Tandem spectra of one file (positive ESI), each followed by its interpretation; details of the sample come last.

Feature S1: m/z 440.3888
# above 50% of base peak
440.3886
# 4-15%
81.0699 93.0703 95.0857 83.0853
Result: Composition C30H50NO+; not identified further. Elutes at 20.9 min.
Peak formulas, by exact mass: 81.0699 C6H9+; 83.0853 C6H11+; 93.0703 C7H9+; 95.0857 C7H11+; 440.3886 precursor

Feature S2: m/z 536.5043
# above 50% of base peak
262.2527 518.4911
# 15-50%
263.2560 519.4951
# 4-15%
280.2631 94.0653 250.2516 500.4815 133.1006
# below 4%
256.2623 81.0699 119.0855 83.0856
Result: Likely formula C34H65NO3 ([M+H]+, ion C34H66NO3+). Class: Sphingolipids. Elutes at 21.3 min.
Peak formulas, by exact mass: 94.0653 C6H8N+; 133.1006 C10H13+; 262.2527 C18H32N+; 280.2631 C18H34NO+; 500.4815 C34H62NO+

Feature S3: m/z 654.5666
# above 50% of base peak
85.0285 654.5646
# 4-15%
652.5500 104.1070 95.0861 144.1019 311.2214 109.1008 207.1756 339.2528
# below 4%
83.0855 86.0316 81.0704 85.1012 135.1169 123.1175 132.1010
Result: Level 4: C39H76NO6+. Elutes at 21.3 min.
Peak formulas, by exact mass: 85.0285 C4H5O2+; 95.0861 C7H11+; 109.1008 C8H13+; 207.1756 C14H23O+; 311.2214 C18H31O4+; 339.2528 C20H35O4+; 654.5646 precursor

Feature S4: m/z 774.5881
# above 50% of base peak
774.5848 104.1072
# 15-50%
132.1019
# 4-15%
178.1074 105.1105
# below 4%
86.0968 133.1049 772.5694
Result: Tentative composition C46H80NO8+. Elutes at 20.9 min.
Peak formulas, by exact mass: 104.1072 C5H14NO+; 132.1019 C6H14NO2+; 178.1074 C7H16NO4+; 774.5848 precursor

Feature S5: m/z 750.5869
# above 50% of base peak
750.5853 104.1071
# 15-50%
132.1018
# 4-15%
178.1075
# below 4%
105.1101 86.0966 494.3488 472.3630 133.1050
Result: Composition C44H80NO8+; not identified further. Class: Glycerolipids. Elutes at 21.1 min.
Peak formulas, by exact mass: 104.1071 C5H14NO+; 132.1018 C6H14NO2+; 178.1075 C7H16NO4+; 750.5853 precursor

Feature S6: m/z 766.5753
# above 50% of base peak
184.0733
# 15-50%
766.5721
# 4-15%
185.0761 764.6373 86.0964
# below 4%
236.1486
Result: Level 3: PC O-36:5 | C44H80NO7P | [M+H]+. Elutes at 21.3 min.
Peak formulas, by exact mass: 86.0964 C5H12N+; 766.5721 precursor

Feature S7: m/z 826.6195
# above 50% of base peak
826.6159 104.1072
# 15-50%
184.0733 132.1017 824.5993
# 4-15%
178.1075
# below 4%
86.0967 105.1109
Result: Unknown. Elutes at 20.9 min.

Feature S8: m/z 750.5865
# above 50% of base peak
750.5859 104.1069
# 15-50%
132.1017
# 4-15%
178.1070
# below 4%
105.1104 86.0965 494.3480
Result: Composition C44H80NO8+; not identified further. Class: Glycerolipids. Elutes at 21.1 min.
Peak formulas, by exact mass: 104.1069 C5H14NO+; 132.1017 C6H14NO2+; 178.1070 C7H16NO4+; 750.5859 precursor

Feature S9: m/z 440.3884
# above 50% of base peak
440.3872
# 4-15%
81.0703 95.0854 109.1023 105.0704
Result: Composition C30H50NO+; not identified further. Elutes at 20.9 min.
Peak formulas, by exact mass: 81.0703 C6H9+; 95.0854 C7H11+; 105.0704 C8H9+; 109.1023 C8H13+; 440.3872 precursor

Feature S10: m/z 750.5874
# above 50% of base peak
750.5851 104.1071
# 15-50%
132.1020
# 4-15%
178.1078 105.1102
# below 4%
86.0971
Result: Composition C44H80NO8+; not identified further. Class: Glycerolipids. Elutes at 21.4 min.
Peak formulas, by exact mass: 104.1071 C5H14NO+; 132.1020 C6H14NO2+; 178.1078 C7H16NO4+; 750.5851 precursor

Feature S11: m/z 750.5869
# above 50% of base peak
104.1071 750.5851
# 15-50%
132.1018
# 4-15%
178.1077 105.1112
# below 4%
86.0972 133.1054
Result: Composition C44H80NO8+; not identified further. Class: Glycerolipids. Elutes at 21.4 min.
Peak formulas, by exact mass: 104.1071 C5H14NO+; 132.1018 C6H14NO2+; 178.1077 C7H16NO4+; 750.5851 precursor

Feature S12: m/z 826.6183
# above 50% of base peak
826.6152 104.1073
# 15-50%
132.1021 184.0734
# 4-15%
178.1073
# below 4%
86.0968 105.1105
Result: Not annotated. Elutes at 21.2 min.

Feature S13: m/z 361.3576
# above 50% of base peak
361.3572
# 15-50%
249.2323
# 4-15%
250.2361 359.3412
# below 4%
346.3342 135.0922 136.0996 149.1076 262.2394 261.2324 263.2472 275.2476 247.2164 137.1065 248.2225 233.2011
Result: Composition C24H45N2+; not identified further. Elutes at 21.1 min.
Peak formulas, by exact mass: 135.0922 C8H11N2+; 149.1076 C9H13N2+; 249.2323 C16H29N2+; 261.2324 C17H29N2+; 346.3342 C23H42N2+•; 361.3572 precursor

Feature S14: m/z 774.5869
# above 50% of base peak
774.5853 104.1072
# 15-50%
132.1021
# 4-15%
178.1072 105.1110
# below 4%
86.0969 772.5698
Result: Tentative composition C46H80NO8+. Elutes at 20.9 min.
Peak formulas, by exact mass: 104.1072 C5H14NO+; 132.1021 C6H14NO2+; 178.1072 C7H16NO4+; 774.5853 precursor

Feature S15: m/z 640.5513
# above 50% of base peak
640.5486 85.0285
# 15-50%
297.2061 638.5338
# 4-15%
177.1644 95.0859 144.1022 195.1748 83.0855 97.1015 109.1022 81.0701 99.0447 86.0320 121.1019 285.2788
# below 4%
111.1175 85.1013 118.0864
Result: Level 4: C38H74NO6+. Elutes at 20.7 min.
Peak formulas, by exact mass: 81.0701 C6H9+; 83.0855 C6H11+; 85.0285 C4H5O2+; 95.0859 C7H11+; 97.1015 C7H13+; 99.0447 C5H7O2+; 109.1022 C8H13+; 121.1019 C9H13+; 177.1644 C13H21+; 195.1748 C13H23O+; 285.2788 C18H37O2+; 297.2061 C17H29O4+; 640.5486 precursor

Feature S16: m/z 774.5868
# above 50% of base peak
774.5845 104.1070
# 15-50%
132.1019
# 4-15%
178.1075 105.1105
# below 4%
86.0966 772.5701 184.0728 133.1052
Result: Tentative composition C46H80NO8+. Elutes at 20.9 min.
Peak formulas, by exact mass: 86.0966 C5H12N+; 104.1070 C5H14NO+; 132.1019 C6H14NO2+; 178.1075 C7H16NO4+; 774.5845 precursor

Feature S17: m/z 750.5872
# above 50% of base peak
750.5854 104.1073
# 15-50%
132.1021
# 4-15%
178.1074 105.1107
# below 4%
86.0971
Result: Composition C44H80NO8+; not identified further. Class: Glycerolipids. Elutes at 21.4 min.
Peak formulas, by exact mass: 104.1073 C5H14NO+; 132.1021 C6H14NO2+; 178.1074 C7H16NO4+; 750.5854 precursor

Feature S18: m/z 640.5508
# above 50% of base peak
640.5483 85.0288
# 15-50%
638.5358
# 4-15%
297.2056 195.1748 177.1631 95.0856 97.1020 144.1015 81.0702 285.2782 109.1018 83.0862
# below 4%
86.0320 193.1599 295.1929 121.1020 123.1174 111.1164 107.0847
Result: Formula only (level 4): ion C38H74NO6+; adduct uncertain. Elutes at 20.8 min.
Peak formulas, by exact mass: 81.0702 C6H9+; 83.0862 C6H11+; 85.0288 C4H5O2+; 95.0856 C7H11+; 97.1020 C7H13+; 109.1018 C8H13+; 195.1748 C13H23O+; 285.2782 C18H37O2+; 297.2056 C17H29O4+; 640.5483 precursor

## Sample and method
Organism: Orbicella faveolata
Mass spectrometer: impact II
Preparation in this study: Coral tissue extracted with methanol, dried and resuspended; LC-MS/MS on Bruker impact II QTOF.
Run details: setting: Sand; time: Winter; health: healthy (SCTLD absent); material: coral tissue extract
Title: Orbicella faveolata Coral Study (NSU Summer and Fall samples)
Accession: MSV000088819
